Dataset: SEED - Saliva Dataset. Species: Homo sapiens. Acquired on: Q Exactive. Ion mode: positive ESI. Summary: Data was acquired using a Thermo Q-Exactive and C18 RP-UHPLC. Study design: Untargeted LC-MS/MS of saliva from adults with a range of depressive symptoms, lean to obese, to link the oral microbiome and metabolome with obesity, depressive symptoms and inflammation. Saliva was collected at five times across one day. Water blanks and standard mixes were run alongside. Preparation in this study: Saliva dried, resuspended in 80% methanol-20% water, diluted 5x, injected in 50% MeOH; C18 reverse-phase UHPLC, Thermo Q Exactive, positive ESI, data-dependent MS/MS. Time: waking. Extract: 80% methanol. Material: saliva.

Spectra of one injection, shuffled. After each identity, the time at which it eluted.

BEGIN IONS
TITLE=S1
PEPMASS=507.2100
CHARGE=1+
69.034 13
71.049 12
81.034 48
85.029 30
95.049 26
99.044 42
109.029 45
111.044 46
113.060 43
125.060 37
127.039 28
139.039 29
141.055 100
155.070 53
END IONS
The ion is C22H35O13+. Confidence 0.94. Eluted at 5.0 min.
Peak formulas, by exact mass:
- 69.034 C4H5O+
- 71.049 C4H7O+
- 81.034 C5H5O+
- 85.029 C4H5O2+
- 95.049 C6H7O+
- 99.044 C5H7O2+
- 109.029 C6H5O2+
- 111.044 C6H7O2+
- 113.060 C6H9O2+
- 125.060 C7H9O2+
- 127.039 C6H7O3+
- 139.039 C7H7O3+
- 141.055 C7H9O3+
- 155.070 C8H11O3+

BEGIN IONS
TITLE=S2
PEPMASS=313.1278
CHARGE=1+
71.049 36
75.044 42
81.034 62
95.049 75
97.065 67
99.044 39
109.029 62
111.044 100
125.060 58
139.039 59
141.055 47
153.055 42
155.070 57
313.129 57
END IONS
Tentative composition C15H21O7+. Confidence 0.56. Eluted at 4.9 min.
Peak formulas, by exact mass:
- 71.049 C4H7O+
- 75.044 C3H7O2+
- 81.034 C5H5O+
- 95.049 C6H7O+
- 97.065 C6H9O+
- 99.044 C5H7O2+
- 109.029 C6H5O2+
- 111.044 C6H7O2+
- 125.060 C7H9O2+ (C8H12O5 lost)
- 139.039 C7H7O3+ (C8H14O4 lost)
- 141.055 C7H9O3+ (C8H12O4 lost)
- 153.055 C8H9O3+ (C7H12O4 lost)
- 155.070 C8H11O3+ (C7H10O4 lost)
- 313.129 precursor

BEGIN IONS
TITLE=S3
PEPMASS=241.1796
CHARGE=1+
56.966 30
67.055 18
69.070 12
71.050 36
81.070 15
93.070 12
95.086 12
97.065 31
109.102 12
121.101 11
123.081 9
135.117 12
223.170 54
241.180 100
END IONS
The ion is C14H25O3+. Confidence 0.99. Eluted at 4.2 min.
Peak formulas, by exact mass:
- 67.055 C5H7+ (C9H18O3 lost)
- 69.070 C5H9+ (C9H16O3 lost)
- 71.050 C4H7O+ (C10H18O2 lost)
- 81.070 C6H9+ (C8H16O3 lost)
- 93.070 C7H9+ (C7H16O3 lost)
- 95.086 C7H11+ (C7H14O3 lost)
- 97.065 C6H9O+ (C8H16O2 lost)
- 109.102 C8H13+ (C6H12O3 lost)
- 121.101 C9H13+ (C5H12O3 lost)
- 123.081 C8H11O+ (C6H14O2 lost)
- 135.117 C10H15+ (C4H10O3 lost)
- 223.170 C14H23O2+ (H2O lost)
- 241.180 precursor

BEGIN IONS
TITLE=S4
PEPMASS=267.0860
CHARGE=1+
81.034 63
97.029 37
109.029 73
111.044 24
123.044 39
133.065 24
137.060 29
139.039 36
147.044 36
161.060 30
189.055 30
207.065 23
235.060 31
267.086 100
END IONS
Tentative composition C13H15O6+. Confidence 0.63. Eluted at 5.0 min.
Peak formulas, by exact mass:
- 81.034 C5H5O+ (C8H10O5 lost)
- 97.029 C5H5O2+ (C8H10O4 lost)
- 109.029 C6H5O2+ (C7H10O4 lost)
- 111.044 C6H7O2+ (C7H8O4 lost)
- 123.044 C7H7O2+ (C6H8O4 lost)
- 133.065 C9H9O+ (C4H6O5 lost)
- 137.060 C8H9O2+ (C5H6O4 lost)
- 139.039 C7H7O3+ (C6H8O3 lost)
- 147.044 C9H7O2+ (C4H8O4 lost)
- 161.060 C10H9O2+ (C3H6O4 lost)
- 189.055 C11H9O3+ (C2H6O3 lost)
- 207.065 C11H11O4+ (C2H4O2 lost)
- 235.060 C12H11O5+ (CH4O lost)
- 267.086 precursor

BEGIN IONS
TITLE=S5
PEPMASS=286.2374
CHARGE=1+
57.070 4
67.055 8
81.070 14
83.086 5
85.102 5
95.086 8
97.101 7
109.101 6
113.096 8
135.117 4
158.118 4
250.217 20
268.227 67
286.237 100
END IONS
C16H32NO3+; most likely C16H31NO3 as [M+H]+. No structure assigned. Confidence 0.83. Eluted at 4.0 min.
Peak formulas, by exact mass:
- 57.070 C4H9+
- 67.055 C5H7+
- 81.070 C6H9+
- 83.086 C6H11+
- 85.102 C6H13+
- 95.086 C7H11+ (C9H21NO3 lost)
- 97.101 C7H13+ (C9H19NO3 lost)
- 109.101 C8H13+ (C8H19NO3 lost)
- 113.096 C7H13O+ (C9H19NO2 lost)
- 135.117 C10H15+ (C6H17NO3 lost)
- 158.118 C8H16NO2+ (C8H16O lost)
- 250.217 C16H28NO+ (2 H2O lost)
- 268.227 C16H30NO2+ (H2O lost)
- 286.237 precursor

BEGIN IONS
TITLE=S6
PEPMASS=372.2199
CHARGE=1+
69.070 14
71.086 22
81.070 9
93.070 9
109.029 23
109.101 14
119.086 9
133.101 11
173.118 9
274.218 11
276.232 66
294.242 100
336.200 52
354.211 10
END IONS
The ion is C19H34NO4S+. Confidence 0.94. Eluted at 5.1 min.
Peak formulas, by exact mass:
- 69.070 C5H9+
- 71.086 C5H11+
- 81.070 C6H9+
- 93.070 C7H9+
- 109.029 C6H5O2+
- 109.101 C8H13+
- 119.086 C9H11+
- 133.101 C10H13+
- 173.118 C9H17O3+ (C10H17NOS lost)
- 274.218 C18H28NO+ (CH6O3S lost)
- 276.232 C18H30NO+ (CH4O3S lost)
- 294.242 C18H32NO2+ (CH2O2S lost)
- 336.200 C19H30NO2S+ (2 H2O lost)
- 354.211 C19H32NO3S+ (H2O lost)

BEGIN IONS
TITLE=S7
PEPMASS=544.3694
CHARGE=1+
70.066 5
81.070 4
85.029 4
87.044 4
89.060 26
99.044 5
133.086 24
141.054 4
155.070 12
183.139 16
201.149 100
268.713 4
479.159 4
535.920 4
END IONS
C25H54NO11+; most likely C25H50O11 as [M+NH4]+. No structure assigned. Confidence 0.96. Eluted at 4.1 min.
Ranked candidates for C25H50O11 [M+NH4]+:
- O=C(CCCCCCCCO)OCCOCCOCCOCCOCCOCCOCCOCCO (in silico) (19%)
- something else (81%)
Peak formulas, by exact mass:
- 89.060 C4H9O2+
- 99.044 C5H7O2+
- 133.086 C6H13O3+
- 155.070 C8H11O3+
- 183.139 C11H19O2+
- 201.149 C11H21O3+

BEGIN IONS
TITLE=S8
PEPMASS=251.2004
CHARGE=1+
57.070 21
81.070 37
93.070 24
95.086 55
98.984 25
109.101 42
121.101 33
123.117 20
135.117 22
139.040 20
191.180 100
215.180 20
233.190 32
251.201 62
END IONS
Sclareolide, C16H26O2, [M+H]+, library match (level 2). SMILES C12CCC3(C)OC(=O)CC3C1(C)CCCC2(C)C. Compound class: Naphthofurans. Eluted at 5.3 min.
Peak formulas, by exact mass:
- 57.070 C4H9+ (C12H18O2 lost)
- 81.070 C6H9+ (C10H18O2 lost)
- 93.070 C7H9+ (C9H18O2 lost)
- 95.086 C7H11+ (C9H16O2 lost)
- 109.101 C8H13+ (C8H14O2 lost)
- 121.101 C9H13+ (C7H14O2 lost)
- 123.117 C9H15+ (C7H12O2 lost)
- 135.117 C10H15+ (C6H12O2 lost)
- 191.180 C14H23+ (C2H4O2 lost)
- 215.180 C16H23+ (2 H2O lost)
- 233.190 C16H25O+ (H2O lost)
- 251.201 precursor

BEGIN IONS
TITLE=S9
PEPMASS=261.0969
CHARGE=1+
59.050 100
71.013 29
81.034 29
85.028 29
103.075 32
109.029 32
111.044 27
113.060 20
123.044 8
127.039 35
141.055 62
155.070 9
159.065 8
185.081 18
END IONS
The ion is C11H17O7+. Confidence 0.99. Eluted at 4.7 min.
Peak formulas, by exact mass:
- 59.050 C3H7O+
- 71.013 C3H3O2+ (C8H14O5 lost)
- 81.034 C5H5O+ (C6H12O6 lost)
- 85.028 C4H5O2+ (C7H12O5 lost)
- 103.075 C5H11O2+ (C6H6O5 lost)
- 109.029 C6H5O2+ (C5H12O5 lost)
- 111.044 C6H7O2+ (C5H10O5 lost)
- 113.060 C6H9O2+ (C5H8O5 lost)
- 123.044 C7H7O2+ (C4H10O5 lost)
- 127.039 C6H7O3+ (C5H10O4 lost)
- 141.055 C7H9O3+ (C4H8O4 lost)
- 155.070 C8H11O3+ (C3H6O4 lost)
- 159.065 C7H11O4+ (C4H6O3 lost)
- 185.081 C9H13O4+ (C2H4O3 lost)

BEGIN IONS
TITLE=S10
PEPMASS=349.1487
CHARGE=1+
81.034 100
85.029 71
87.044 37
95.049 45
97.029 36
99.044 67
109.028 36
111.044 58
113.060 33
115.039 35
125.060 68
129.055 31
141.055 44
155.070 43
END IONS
The ion is C15H25O9+. Confidence 1.00. Eluted at 5.1 min.
Peak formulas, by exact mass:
- 81.034 C5H5O+
- 85.029 C4H5O2+
- 87.044 C4H7O2+
- 95.049 C6H7O+
- 97.029 C5H5O2+
- 99.044 C5H7O2+
- 109.028 C6H5O2+
- 111.044 C6H7O2+
- 113.060 C6H9O2+
- 115.039 C5H7O3+
- 125.060 C7H9O2+
- 129.055 C6H9O3+
- 141.055 C7H9O3+
- 155.070 C8H11O3+ (C7H14O6 lost)

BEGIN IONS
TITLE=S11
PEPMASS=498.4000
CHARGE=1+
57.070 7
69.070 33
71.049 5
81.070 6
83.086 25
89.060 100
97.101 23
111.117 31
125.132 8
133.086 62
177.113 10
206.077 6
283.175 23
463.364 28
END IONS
C25H56NO8+; most likely C25H52O8 as [M+NH4]+. No structure assigned. Confidence 0.99. Eluted at 5.3 min.
Ranked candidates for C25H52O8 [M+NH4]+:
- CCCCCCCCCCCC(O)COCCOCCOCCOCCOCCOCCO (in silico) (8%)
- CCCCCCCCCCC(O)CCOCCOCCOCCOCCOCCOCCO (in silico) (5%)
- something else (87%)
Peak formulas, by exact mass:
- 57.070 C4H9+
- 69.070 C5H9+
- 71.049 C4H7O+
- 81.070 C6H9+
- 83.086 C6H11+
- 89.060 C4H9O2+
- 97.101 C7H13+
- 111.117 C8H15+
- 125.132 C9H17+
- 133.086 C6H13O3+
- 177.113 C8H17O4+
- 283.175 C12H27O7+
- 463.364 C25H51O7+ (H2O + NH3 lost)

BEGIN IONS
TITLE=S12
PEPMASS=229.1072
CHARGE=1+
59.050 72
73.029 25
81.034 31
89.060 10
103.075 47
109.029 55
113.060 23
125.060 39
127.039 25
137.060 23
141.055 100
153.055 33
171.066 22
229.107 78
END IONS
The ion is C11H17O5+. Confidence 0.96. Eluted at 5.1 min.
Peak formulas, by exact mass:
- 59.050 C3H7O+ (C8H10O4 lost)
- 73.029 C3H5O2+ (C8H12O3 lost)
- 81.034 C5H5O+ (C6H12O4 lost)
- 89.060 C4H9O2+ (C7H8O3 lost)
- 103.075 C5H11O2+ (C6H6O3 lost)
- 109.029 C6H5O2+ (C5H12O3 lost)
- 113.060 C6H9O2+ (C5H8O3 lost)
- 125.060 C7H9O2+ (C4H8O3 lost)
- 127.039 C6H7O3+ (C5H10O2 lost)
- 137.060 C8H9O2+ (C3H8O3 lost)
- 141.055 C7H9O3+ (C4H8O2 lost)
- 153.055 C8H9O3+ (C3H8O2 lost)
- 171.066 C8H11O4+ (C3H6O lost)
- 229.107 precursor

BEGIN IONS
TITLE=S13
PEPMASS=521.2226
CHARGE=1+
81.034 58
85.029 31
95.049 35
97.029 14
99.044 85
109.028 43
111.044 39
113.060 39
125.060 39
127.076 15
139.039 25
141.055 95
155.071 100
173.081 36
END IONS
The ion is C23H37O13+. Confidence 0.93. Eluted at 4.9 min.
Peak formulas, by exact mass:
- 81.034 C5H5O+
- 85.029 C4H5O2+
- 95.049 C6H7O+
- 97.029 C5H5O2+
- 99.044 C5H7O2+
- 109.028 C6H5O2+
- 111.044 C6H7O2+
- 113.060 C6H9O2+
- 125.060 C7H9O2+
- 127.076 C7H11O2+
- 139.039 C7H7O3+
- 141.055 C7H9O3+
- 155.071 C8H11O3+
- 173.081 C8H13O4+

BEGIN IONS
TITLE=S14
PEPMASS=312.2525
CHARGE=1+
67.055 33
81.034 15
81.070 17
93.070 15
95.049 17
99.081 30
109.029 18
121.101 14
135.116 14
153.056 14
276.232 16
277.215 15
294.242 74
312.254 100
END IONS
The ion is C18H34NO3+. Confidence 0.90. Eluted at 4.4 min.
Peak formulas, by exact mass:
- 67.055 C5H7+
- 81.034 C5H5O+
- 81.070 C6H9+
- 93.070 C7H9+
- 95.049 C6H7O+
- 99.081 C6H11O+
- 109.029 C6H5O2+
- 121.101 C9H13+ (C9H21NO3 lost)
- 135.116 C10H15+ (C8H19NO3 lost)
- 153.056 C8H9O3+ (C10H25N lost)
- 276.232 C18H30NO+ (2 H2O lost)
- 277.215 C18H29O2+ (H2O + NH3 lost)
- 294.242 C18H32NO2+ (H2O lost)
- 312.254 precursor

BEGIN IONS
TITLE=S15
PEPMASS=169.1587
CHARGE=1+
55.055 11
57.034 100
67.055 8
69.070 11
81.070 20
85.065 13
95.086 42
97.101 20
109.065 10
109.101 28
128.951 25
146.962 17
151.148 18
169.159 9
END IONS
The ion is C11H21O+. Confidence 1.00. Eluted at 4.4 min.
Peak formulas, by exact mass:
- 55.055 C4H7+ (C7H14O lost)
- 57.034 C3H5O+ (C8H16 lost)
- 67.055 C5H7+ (C6H14O lost)
- 69.070 C5H9+ (C6H12O lost)
- 81.070 C6H9+ (C5H12O lost)
- 85.065 C5H9O+ (C6H12 lost)
- 95.086 C7H11+ (C4H10O lost)
- 97.101 C7H13+ (C4H8O lost)
- 109.101 C8H13+ (C3H8O lost)
- 151.148 C11H19+ (H2O lost)
- 169.159 precursor

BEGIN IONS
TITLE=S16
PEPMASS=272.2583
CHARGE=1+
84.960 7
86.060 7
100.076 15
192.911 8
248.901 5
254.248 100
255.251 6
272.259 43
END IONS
C16H34NO2+; most likely C16H33NO2 as [M+H]+. No structure assigned. Confidence 0.80. Eluted at 5.2 min.
Ranked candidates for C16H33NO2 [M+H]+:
- CCCCCCCCCCCCN1CCOC(O)C1 (in silico) (11%)
- something else (89%)
Peak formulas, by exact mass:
- 86.060 C4H8NO+ (C12H26O lost)
- 100.076 C5H10NO+ (C11H24O lost)
- 254.248 C16H32NO+ (H2O lost)
- 272.259 precursor

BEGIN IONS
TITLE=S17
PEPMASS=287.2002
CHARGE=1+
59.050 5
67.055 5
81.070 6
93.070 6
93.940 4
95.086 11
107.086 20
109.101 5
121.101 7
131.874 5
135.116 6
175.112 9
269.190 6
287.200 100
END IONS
The ion is C19H27O2+. Confidence 0.98. Eluted at 4.1 min.
Peak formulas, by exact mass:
- 59.050 C3H7O+
- 67.055 C5H7+
- 81.070 C6H9+
- 93.070 C7H9+ (C12H18O2 lost)
- 95.086 C7H11+ (C12H16O2 lost)
- 107.086 C8H11+ (C11H16O2 lost)
- 109.101 C8H13+ (C11H14O2 lost)
- 121.101 C9H13+ (C10H14O2 lost)
- 135.116 C10H15+ (C9H12O2 lost)
- 175.112 C12H15O+ (C7H12O lost)
- 269.190 C19H25O+ (H2O lost)
- 287.200 precursor

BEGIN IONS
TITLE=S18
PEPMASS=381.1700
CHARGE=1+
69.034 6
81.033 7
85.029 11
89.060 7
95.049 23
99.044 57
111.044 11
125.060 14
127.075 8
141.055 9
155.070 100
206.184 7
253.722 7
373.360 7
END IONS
Formula C23H24O5 ([M+H]+), rings plus double bonds: 12. No structure assigned. Eluted at 4.1 min.
Peak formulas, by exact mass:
- 69.034 C4H5O+
- 81.033 C5H5O+
- 85.029 C4H5O2+
- 95.049 C6H7O+
- 99.044 C5H7O2+
- 111.044 C6H7O2+
- 125.060 C7H9O2+
- 127.075 C7H11O2+
- 141.055 C7H9O3+
- 155.070 C8H11O3+

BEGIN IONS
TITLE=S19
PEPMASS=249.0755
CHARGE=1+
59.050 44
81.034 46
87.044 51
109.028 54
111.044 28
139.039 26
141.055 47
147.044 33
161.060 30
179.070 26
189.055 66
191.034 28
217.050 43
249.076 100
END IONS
The ion is C13H13O5+. Confidence 0.93. Eluted at 5.2 min.
Peak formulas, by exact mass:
- 59.050 C3H7O+ (C10H6O4 lost)
- 81.034 C5H5O+ (C8H8O4 lost)
- 87.044 C4H7O2+ (C9H6O3 lost)
- 109.028 C6H5O2+ (C7H8O3 lost)
- 111.044 C6H7O2+ (C7H6O3 lost)
- 139.039 C7H7O3+ (C6H6O2 lost)
- 141.055 C7H9O3+ (C6H4O2 lost)
- 147.044 C9H7O2+ (C4H6O3 lost)
- 161.060 C10H9O2+ (C3H4O3 lost)
- 179.070 C10H11O3+ (C3H2O2 lost)
- 189.055 C11H9O3+ (C2H4O2 lost)
- 191.034 C10H7O4+ (C3H6O lost)
- 217.050 C12H9O4+ (CH4O lost)
- 249.076 precursor
